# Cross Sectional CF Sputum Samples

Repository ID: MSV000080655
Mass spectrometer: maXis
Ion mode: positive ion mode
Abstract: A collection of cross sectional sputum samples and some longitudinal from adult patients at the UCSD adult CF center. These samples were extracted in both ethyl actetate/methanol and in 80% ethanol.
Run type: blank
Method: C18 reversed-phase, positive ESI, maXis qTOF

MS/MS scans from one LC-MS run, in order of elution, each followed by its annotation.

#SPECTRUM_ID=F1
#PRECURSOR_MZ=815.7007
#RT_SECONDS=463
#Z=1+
    120.894; 14%
    124.994; 13%
    179.040; 17%
    184.073; 100%
    207.993; 12%
    257.085; 18%
    261.956; 16%
    338.275; 12%
    339.301; 12% C20H39N2O2+
    350.836; 12%
    357.074; 13%
    464.030; 13%
    503.188; 13%
    590.389; 18%
    611.873; 13%
    642.921; 12%
    661.706; 13%
    762.300; 16%
Interpretation: sphingomyelin; SM 42:1;O2; C47H95N2O6P; [M+H]+.

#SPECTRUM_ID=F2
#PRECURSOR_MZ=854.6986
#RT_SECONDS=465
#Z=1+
    103.090; 13%
    124.991; 13%
    134.998; 13%
    162.997; 17%
    168.040; 12%
    175.145; 14%
    179.900; 16%
    184.071; 100%
    185.081; 12% C9H13O4+
    273.976; 13%
    365.097; 17%
    365.177; 16%
    381.811; 13%
    385.093; 12%
    434.687; 14%
    583.847; 12%
    704.914; 14%
    854.696; 14% C50H97NO7P+ (precursor)
Interpretation: ether phosphatidylcholine; PC O-42:3; C50H96NO7P; [M+H]+.

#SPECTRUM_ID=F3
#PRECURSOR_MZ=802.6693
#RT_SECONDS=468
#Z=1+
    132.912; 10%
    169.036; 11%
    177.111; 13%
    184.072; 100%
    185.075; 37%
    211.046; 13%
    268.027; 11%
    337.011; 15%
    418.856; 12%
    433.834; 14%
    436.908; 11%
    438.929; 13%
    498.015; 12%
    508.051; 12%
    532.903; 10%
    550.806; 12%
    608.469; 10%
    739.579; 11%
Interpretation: Level 3: PC O-38:1 | C46H92NO7P | [M+H]+. Sum composition; the individual chains are not resolved.

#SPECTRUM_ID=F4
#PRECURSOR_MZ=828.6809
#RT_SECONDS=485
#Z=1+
    184.073; 100%
    188.061; 12%
    204.052; 11%
    223.112; 10% C16H15O+
    226.943; 10%
    233.021; 10% C8H10O6P+
    244.879; 10%
    332.973; 9%
    342.048; 9%
    390.892; 10%
    412.820; 11%
    493.165; 12%
    535.006; 9%
    564.480; 10%
    610.874; 10%
    619.612; 14%
    766.928; 10%
    828.683; 18% C48H95NO7P+ (precursor)
Interpretation: ether phosphatidylcholine; PC O-40:2; C48H94NO7P; [M+H]+.

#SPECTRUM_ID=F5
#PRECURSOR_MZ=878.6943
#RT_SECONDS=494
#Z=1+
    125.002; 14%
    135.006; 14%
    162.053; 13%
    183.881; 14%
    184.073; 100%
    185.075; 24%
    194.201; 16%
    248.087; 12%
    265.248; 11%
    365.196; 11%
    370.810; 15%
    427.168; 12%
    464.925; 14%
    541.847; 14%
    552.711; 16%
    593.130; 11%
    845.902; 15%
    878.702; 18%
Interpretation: Lipid: PC O-44:5 (C52H96NO7P, [M+H]+).

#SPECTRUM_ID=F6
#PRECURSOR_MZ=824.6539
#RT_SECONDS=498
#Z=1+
    104.107; 15% C5H14NO+
    140.066; 13%
    184.072; 100%
    195.002; 14%
    216.925; 12%
    327.234; 11% C22H31O2+
    347.355; 15%
    425.760; 11%
    470.821; 14%
    478.673; 12%
    511.188; 13%
    520.793; 13%
    542.982; 14%
    564.438; 14% C30H63NO6P+
    570.722; 12%
    634.711; 11%
    686.682; 14% C46H88NO2+
    824.649; 19% C48H91NO7P+ (precursor)
Interpretation: [M+H]+ of PC O-40:4, C48H90NO7P (rule-based lipid annotation).

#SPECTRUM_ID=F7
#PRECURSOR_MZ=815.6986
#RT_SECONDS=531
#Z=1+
    98.982; 7%
    143.011; 9% C2H8O5P+
    180.847; 10%
    184.072; 100%
    185.076; 16%
    208.008; 11%
    226.946; 9%
    245.031; 8%
    308.291; 7%
    331.784; 8%
    339.259; 11%
    390.040; 9%
    421.142; 10%
    447.938; 9%
    474.374; 9%
    588.062; 8%
    624.078; 9%
    815.704; 8% C47H96N2O6P+ (precursor)
Interpretation: sphingomyelin; SM 42:1;O2; C47H95N2O6P; [M+H]+. Only the total of carbons and double bonds is known.

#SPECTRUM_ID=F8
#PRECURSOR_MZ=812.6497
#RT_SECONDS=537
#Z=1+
    118.147; 9%
    147.008; 18%
    184.073; 100%
    185.072; 11%
    207.999; 15%
    224.009; 12% C9H7NO4P+
    288.922; 8%
    307.105; 10%
    307.967; 12%
    339.290; 16% C21H39O3+
    345.184; 13%
    345.953; 8%
    351.909; 10%
    410.940; 9%
    695.451; 9%
    739.168; 9%
    775.247; 11%
    798.011; 10%
Interpretation: Level 4: C47H91NO7P+.

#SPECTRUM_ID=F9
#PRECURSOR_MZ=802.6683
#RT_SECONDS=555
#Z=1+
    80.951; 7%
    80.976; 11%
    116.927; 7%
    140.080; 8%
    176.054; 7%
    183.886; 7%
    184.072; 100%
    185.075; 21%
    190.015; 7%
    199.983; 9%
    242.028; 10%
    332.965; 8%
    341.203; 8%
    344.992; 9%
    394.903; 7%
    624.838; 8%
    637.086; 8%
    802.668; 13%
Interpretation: [M+H]+ of PC O-38:1, C46H92NO7P (rule-based lipid annotation).

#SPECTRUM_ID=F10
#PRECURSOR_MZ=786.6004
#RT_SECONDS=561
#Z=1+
    58.929; 11%
    176.078; 10%
    184.071; 100%
    184.887; 10%
    185.073; 11%
    218.921; 17%
    226.956; 19%
    262.948; 13%
    312.790; 10%
    320.861; 10%
    335.943; 10%
    346.789; 11%
    459.153; 10%
    531.747; 11%
    605.566; 11%
    643.527; 11% C41H71O5+
    725.500; 12%
    783.570; 13%
Interpretation: Level 3: PC 36:2 | C44H84NO8P | [M+H]+.

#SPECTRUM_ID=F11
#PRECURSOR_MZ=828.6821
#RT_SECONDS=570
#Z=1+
    147.037; 12%
    184.072; 100%
    185.073; 20%
    195.005; 11% C5H8O6P+
    218.922; 16%
    235.919; 11%
    288.933; 13%
    310.280; 13%
    343.775; 14%
    402.828; 13%
    465.890; 12%
    476.827; 12%
    519.261; 11%
    563.456; 13%
    657.836; 12%
    666.660; 12%
    825.648; 13%
    828.691; 21% C48H95NO7P+ (precursor)
Interpretation: ether phosphatidylcholine; PC O-40:2; C48H94NO7P; [M+H]+.
